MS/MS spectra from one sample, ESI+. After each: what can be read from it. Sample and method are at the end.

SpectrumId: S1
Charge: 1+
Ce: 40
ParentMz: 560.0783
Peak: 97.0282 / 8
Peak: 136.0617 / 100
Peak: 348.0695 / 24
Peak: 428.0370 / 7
Adenosine 5'-diphosphoribose, Nc1ncnc2c1ncn2C1OC(COP(=O)(O)OP(=O)(O)OCC(O)C(O)C(O)C=O)C(O)C1O or a close isomer (C15H23N5O14P2, [M+H]+). Estimated probability 1.00. Eluted at 9.7 min.
Fragment ions: 97.0282 C5H5O2+; 136.0617 C5H6N5+; 428.0370 C10H16N5O10P2+
Candidates for C15H23N5O14P2 [M+H]+, with the chance of each: Adenosine 5'-diphosphoribose, Nc1ncnc2c1ncn2C1OC(COP(=O)(O)OP(=O)(O)OCC2OC(O)C(O)C2O)C(O)C1O (0.13); something else (0.87)

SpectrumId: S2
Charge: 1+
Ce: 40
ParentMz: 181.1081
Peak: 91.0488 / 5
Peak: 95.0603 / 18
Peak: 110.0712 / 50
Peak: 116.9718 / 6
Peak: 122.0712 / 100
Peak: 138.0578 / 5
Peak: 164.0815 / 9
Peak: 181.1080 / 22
The ion is C8H13N4O+. Estimated probability 1.00. Eluted at 9.4 min.
Fragment ions: 95.0603 C5H7N2+; 110.0712 C5H8N3+; 122.0712 C6H8N3+; 164.0815 C8H10N3O+; 181.1080 precursor

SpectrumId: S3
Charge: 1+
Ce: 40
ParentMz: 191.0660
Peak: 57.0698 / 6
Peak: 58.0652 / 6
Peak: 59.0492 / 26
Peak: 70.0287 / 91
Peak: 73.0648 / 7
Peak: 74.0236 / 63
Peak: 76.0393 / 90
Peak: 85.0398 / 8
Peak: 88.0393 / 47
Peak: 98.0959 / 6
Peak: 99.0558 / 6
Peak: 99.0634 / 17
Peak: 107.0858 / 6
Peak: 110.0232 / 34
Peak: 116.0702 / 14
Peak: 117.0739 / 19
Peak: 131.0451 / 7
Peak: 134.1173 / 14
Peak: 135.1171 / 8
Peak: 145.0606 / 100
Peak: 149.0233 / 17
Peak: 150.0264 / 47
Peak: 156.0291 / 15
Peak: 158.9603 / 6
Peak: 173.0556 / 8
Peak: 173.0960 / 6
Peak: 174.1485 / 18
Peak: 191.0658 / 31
Ion C6H11N2O5+, likely [M+H]+ of C6H10N2O5; structure open. Estimated probability 0.99. Eluted at 9.6 min.
Fragment ions: 57.0698 C4H9+; 58.0652 C3H8N+; 59.0492 C3H7O+; 70.0287 C3H4NO+; 73.0648 C4H9O+; 74.0236 C2H4NO2+; 76.0393 C2H6NO2+; 85.0398 C3H5N2O+; 88.0393 C3H6NO2+; 99.0558 C4H7N2O+; 110.0232 C5H4NO2+; 116.0702 C5H10NO2+; 131.0451 C4H7N2O3+; 145.0606 C5H9N2O3+; 156.0291 C6H6NO4+; 173.0556 C6H9N2O4+; 191.0658 precursor
Candidates for C6H10N2O5 [M+H]+, with the chance of each: H-ASP(GLY-OH)-OH, NC(CC(=O)NCC(=O)O)C(=O)O (0.10); NC(CC(=O)O)C(=O)NCC(=O)O (0.06); something else (0.84)

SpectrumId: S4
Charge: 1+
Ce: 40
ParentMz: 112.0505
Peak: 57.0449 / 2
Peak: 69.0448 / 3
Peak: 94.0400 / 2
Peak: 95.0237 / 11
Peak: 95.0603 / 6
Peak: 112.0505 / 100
Ion C4H6N3O+, likely [M+H]+ of C4H5N3O; structure open. Estimated probability 0.99. Eluted at 9.5 min.
Fragment ions: 57.0449 C2H5N2+; 69.0448 C3H5N2+; 94.0400 C4H4N3+; 95.0237 C4H3N2O+; 112.0505 precursor
Candidates for C4H5N3O [M+H]+, with the chance of each: Cytosine, N=c1ccnc(O)[nH]1 (0.19); something else (0.81)

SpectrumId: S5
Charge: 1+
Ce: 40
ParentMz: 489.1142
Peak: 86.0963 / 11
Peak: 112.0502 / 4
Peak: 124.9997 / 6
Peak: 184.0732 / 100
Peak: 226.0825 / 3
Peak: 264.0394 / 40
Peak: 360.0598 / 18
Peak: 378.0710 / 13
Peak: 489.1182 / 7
Neutral formula C14H26N4O11P2 ([M+H]+); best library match Citicoline, SMILES C[N+](C)(C)CCOP(=O)([O-])OP(=O)(O)OCC1OC(n2ccc(N)nc2=O)C(O)C1O. Eluted at 9.7 min.
Fragment ions: 86.0963 C5H12N+; 112.0502 C4H6N3O+; 124.9997 C2H6O4P+; 184.0732 C5H15NO4P+ phosphocholine head group; 226.0825 C9H12N3O4+; 378.0710 C10H22NO10P2+; 489.1182 precursor

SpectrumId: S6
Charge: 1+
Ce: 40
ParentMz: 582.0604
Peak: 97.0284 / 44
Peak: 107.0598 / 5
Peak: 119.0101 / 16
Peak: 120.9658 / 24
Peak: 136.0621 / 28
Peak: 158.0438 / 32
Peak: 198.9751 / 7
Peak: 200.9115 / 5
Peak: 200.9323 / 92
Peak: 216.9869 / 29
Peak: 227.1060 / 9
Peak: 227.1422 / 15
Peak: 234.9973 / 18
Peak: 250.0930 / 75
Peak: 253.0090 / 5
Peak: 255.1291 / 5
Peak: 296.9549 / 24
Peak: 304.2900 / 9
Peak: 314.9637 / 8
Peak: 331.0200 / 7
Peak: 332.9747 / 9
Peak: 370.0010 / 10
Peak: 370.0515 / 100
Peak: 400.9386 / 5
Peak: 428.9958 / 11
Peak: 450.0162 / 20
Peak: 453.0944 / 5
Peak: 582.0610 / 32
Adenosine 5'-diphosphoribose, Nc1ncnc2c1ncn2C1OC(COP(=O)(O)OP(=O)(O)OCC2OC(O)C(O)C2O)C(O)C1O or a close isomer (C15H23N5O14P2, [M+Na]+). Estimated probability 0.96. Eluted at 9.6 min.
Fragment ions: 97.0284 C5H5O2+; 107.0598 C6H7N2+; 119.0101 C5H4NaO2+; 136.0621 C5H6N5+; 198.9751 C2H4N2O7P+; 200.9115 C3NaO5P2+; 216.9869 C5H7NaO6P+; 255.1291 C7H19N4O6+; 582.0610 precursor
Candidates for C15H23N5O14P2 [M+Na]+, with the chance of each: Adenosine 5'-diphosphoribose, Nc1ncnc2c1ncn2C1OC(COP(=O)(O)OP(=O)(O)OCC2OC(O)C(O)C2O)C(O)C1O (0.42); something else (0.58)

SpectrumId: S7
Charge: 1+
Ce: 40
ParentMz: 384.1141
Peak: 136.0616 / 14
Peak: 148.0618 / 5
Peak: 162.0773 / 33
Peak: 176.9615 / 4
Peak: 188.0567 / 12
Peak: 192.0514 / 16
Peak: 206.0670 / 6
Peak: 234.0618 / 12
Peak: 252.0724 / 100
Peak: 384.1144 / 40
[M+H]+, C14H17N5O8, O=C(O)CC(Nc1ncnc2c1ncn2C1OC(CO)C(O)C1O)C(=O)O, S-N6-succinyladenosine [level 2]. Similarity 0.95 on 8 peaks. Eluted at 9.4 min.
Fragment ions: 136.0616 C5H6N5+ protonated adenine; 148.0618 C6H6N5+; 162.0773 C7H8N5+; 188.0567 C8H6N5O+; 192.0514 C7H6N5O2+; 206.0670 C8H8N5O2+; 234.0618 C9H8N5O3+; 252.0724 C9H10N5O4+; 384.1144 precursor

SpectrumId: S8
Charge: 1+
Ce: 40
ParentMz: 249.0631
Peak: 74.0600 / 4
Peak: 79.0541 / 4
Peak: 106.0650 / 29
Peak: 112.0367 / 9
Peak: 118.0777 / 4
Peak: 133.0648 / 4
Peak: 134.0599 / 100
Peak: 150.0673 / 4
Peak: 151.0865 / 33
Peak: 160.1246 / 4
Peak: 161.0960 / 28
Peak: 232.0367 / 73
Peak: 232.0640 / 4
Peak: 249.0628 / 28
Ion C8H14N2O5P+, likely [M+H]+ of C8H13N2O5P; structure open. Estimated probability 0.98. Eluted at 9.4 min.
Fragment ions: 74.0600 C3H8NO+; 79.0541 C6H7+; 106.0650 C7H8N+; 134.0599 C8H8NO+; 151.0865 C8H11N2O+; 232.0367 C8H11NO5P+; 249.0628 precursor
Candidates for C8H13N2O5P [M+H]+, with the chance of each: pyridoxamine phosphate, Cc1ncc(COP(=O)(O)O)c(CN)c1O (0.45); something else (0.55)

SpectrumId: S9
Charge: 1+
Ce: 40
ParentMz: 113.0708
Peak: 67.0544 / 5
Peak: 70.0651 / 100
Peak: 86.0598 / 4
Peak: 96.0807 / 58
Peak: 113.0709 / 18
The ion is C5H9N2O+. Estimated probability 0.99. Eluted at 9.5 min.
Fragment ions: 70.0651 C4H8N+; 113.0709 precursor

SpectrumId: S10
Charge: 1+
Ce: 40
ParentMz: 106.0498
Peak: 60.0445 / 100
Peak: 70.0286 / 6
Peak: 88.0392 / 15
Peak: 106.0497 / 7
Best structure, with high confidence: SERINE, NC(CO)C(=O)O (C3H7NO3, [M+H]+). Class: Carboxylic acids and derivatives. Estimated probability 0.92. Eluted at 9.4 min.
Fragment ions: 60.0445 C2H6NO+; 70.0286 C3H4NO+; 88.0392 C3H6NO2+; 106.0497 precursor
Candidates for C3H7NO3 [M+H]+, with the chance of each: SERINE, NC(CO)C(=O)O (0.92); something else (0.08)

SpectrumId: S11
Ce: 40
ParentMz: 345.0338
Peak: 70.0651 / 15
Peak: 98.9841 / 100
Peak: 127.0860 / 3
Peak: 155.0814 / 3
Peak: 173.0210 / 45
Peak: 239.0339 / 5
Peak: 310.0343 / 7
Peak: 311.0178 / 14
No annotation. Eluted at 9.5 min.

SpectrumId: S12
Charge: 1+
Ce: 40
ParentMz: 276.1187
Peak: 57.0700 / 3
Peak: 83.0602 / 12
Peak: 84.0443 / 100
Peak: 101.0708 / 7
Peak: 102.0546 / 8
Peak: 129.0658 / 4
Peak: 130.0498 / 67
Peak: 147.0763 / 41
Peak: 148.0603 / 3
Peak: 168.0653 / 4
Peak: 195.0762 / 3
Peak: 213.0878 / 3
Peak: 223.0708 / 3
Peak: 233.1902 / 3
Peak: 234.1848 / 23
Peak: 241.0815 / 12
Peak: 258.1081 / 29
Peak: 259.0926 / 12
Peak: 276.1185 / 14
The ion is C10H18N3O6+. Estimated probability 1.00. Eluted at 9.7 min.
Fragment ions: 83.0602 C4H7N2+; 84.0443 C4H6NO+; 101.0708 C4H9N2O+; 102.0546 C4H8NO2+; 130.0498 C5H8NO3+; 147.0763 C5H11N2O3+; 168.0653 C8H10NO3+; 241.0815 C10H13N2O5+; 258.1081 C10H16N3O5+; 259.0926 C10H15N2O6+; 276.1185 precursor

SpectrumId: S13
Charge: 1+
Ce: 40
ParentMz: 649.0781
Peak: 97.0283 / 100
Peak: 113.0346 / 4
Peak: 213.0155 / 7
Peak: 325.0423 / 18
The ion is C18H27N4O18P2+. Class: Pyrimidine nucleotides. Estimated probability 1.00. Eluted at 9.5 min.
Fragment ions: 97.0283 C5H5O2+; 113.0346 C4H5N2O2+; 213.0155 C5H10O7P+
Candidates for C9H13N2O9P [2M+H]+, with the chance of each: Uridine monophosphate, O=c1nc(O)ccn1C1OC(COP(=O)(O)O)C(O)C1O (0.30); O=c1cc[nH]c(=O)n1C1OC(CO)C(O)C1OP(=O)(O)O (0.03); something else (0.67)

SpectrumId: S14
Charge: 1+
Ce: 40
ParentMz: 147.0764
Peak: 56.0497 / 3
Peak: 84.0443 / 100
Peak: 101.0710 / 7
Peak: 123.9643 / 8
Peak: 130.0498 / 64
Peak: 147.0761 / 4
The ion is C5H11N2O3+. Class: Carboxylic acids and derivatives. May be an in-source fragment. Estimated probability 1.00. Eluted at 9.6 min.
Fragment ions: 84.0443 C4H6NO+; 101.0710 C4H9N2O+; 130.0498 C5H8NO3+; 147.0761 precursor

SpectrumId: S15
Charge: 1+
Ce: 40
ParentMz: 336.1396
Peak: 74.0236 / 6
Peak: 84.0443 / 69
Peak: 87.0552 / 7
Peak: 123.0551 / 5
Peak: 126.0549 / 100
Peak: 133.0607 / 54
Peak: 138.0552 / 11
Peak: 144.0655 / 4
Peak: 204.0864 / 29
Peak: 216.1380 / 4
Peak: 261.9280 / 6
[M+H]+, C12H21N3O8, O1C(CO)C(O)C(O)C(NC(C)=O)C1NC(=O)CC(N)C(=O)O, Aspartylglycosamine [level 2]. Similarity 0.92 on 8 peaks. Eluted at 9.6 min.
Fragment ions: 74.0236 C2H4NO2+; 84.0443 C4H6NO+; 87.0552 C3H7N2O+; 126.0549 C6H8NO2+; 133.0607 C4H9N2O3+; 138.0552 C7H8NO2+; 144.0655 C6H10NO3+; 204.0864 C8H14NO5+ HexNAc oxonium

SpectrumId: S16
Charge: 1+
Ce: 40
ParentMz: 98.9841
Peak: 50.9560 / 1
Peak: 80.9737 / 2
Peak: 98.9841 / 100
The ion is H4O4P+. May be an in-source fragment. Estimated probability 0.98. Eluted at 9.5 min.
Fragment ions: 80.9737 H2O3P+; 98.9841 precursor

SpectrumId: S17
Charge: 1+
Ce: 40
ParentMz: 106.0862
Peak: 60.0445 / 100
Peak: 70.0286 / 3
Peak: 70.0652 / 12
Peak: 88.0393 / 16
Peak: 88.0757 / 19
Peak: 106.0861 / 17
The ion is C4H12NO2+. May be an in-source fragment. Estimated probability 1.00. Eluted at 9.5 min.
Fragment ions: 60.0445 C2H6NO+; 70.0652 C4H8N+; 88.0757 C4H10NO+; 106.0861 precursor

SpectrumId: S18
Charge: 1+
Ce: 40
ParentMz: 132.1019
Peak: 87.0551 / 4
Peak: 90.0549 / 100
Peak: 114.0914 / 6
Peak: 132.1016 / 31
Ion C6H14NO2+, likely [M+H]+ of C6H13NO2; structure open. Estimated probability 0.96. Eluted at 9.5 min.
Fragment ions: 90.0549 C3H8NO2+; 114.0914 C6H12NO+; 132.1016 precursor
Candidates for C6H13NO2 [M+H]+, with the chance of each: 2-(propan-2-ylamino)propanoic acid, CC(C)NC(C)C(=O)O (0.05); Leucine, CC(C)CC(N)C(=O)O (0.05); something else (0.90)

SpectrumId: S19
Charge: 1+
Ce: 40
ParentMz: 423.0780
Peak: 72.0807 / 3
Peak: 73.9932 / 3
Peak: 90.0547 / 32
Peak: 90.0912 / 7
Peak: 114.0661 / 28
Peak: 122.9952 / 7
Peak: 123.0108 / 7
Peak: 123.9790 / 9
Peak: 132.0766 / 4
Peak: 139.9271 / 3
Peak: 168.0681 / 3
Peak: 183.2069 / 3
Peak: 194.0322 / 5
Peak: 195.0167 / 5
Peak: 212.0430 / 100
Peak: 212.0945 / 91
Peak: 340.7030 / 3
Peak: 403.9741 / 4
The ion is C8H21N6O10P2+. Estimated probability 1.00. Eluted at 9.7 min.
Fragment ions: 90.0547 C3H8NO2+; 90.0912 C4H12NO+; 114.0661 C4H8N3O+; 123.9790 CH3NO4P+; 194.0322 C4H9N3O4P+; 212.0430 C4H11N3O5P+

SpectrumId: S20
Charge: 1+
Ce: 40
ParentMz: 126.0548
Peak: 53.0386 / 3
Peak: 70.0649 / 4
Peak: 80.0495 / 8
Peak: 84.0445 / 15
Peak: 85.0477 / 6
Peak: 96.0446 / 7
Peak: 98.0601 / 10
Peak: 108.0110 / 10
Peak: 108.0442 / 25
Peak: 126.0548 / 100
The ion is C6H8NO2+. May be an in-source fragment. Estimated probability 1.00. Eluted at 9.7 min.
Fragment ions: 53.0386 C4H5+; 70.0649 C4H8N+; 80.0495 C5H6N+; 84.0445 C4H6NO+; 96.0446 C5H6NO+; 98.0601 C5H8NO+; 108.0442 C6H6NO+; 126.0548 precursor

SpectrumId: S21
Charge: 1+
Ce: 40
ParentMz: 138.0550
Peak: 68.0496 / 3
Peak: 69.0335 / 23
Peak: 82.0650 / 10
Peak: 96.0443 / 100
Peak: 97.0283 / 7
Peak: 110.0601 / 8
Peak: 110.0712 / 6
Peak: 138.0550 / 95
The ion is C7H8NO2+. May be an in-source fragment. Estimated probability 1.00. Eluted at 9.7 min.
Fragment ions: 69.0335 C4H5O+; 82.0650 C5H8N+; 96.0443 C5H6NO+; 97.0283 C5H5O2+; 110.0601 C6H8NO+; 138.0550 precursor

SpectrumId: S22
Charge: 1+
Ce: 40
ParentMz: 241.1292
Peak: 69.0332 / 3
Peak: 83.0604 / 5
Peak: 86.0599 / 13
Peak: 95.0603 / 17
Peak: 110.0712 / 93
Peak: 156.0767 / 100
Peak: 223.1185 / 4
Best structure, with high confidence: Homocarnosine, NCCCC(=O)NC(Cc1cnc[nH]1)C(=O)O (C10H16N4O3, [M+H]+). Class: Peptidomimetics. Estimated probability 0.96. Eluted at 9.7 min.
Fragment ions: 83.0604 C4H7N2+; 86.0599 C4H8NO+; 95.0603 C5H7N2+; 110.0712 C5H8N3+ histidine immonium; 156.0767 C6H10N3O2+; 223.1185 C10H15N4O2+
Candidates for C10H16N4O3 [M+H]+, with the chance of each: Homocarnosine, NCCCC(=O)NC(Cc1cnc[nH]1)C(=O)O (0.96); something else (0.04)

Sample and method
Mass spectrometer: Thermo Q Exactive HF-X Orbitrap
Study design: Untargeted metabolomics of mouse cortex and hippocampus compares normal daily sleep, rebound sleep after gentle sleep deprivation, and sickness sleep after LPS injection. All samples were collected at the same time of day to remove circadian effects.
Run type: pooled QC
Method: data-dependent MS/MS, positive mode
Sample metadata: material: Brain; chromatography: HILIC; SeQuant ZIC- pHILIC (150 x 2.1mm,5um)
Dataset: Balancing brain metabolic states during sickness and recovery sleep
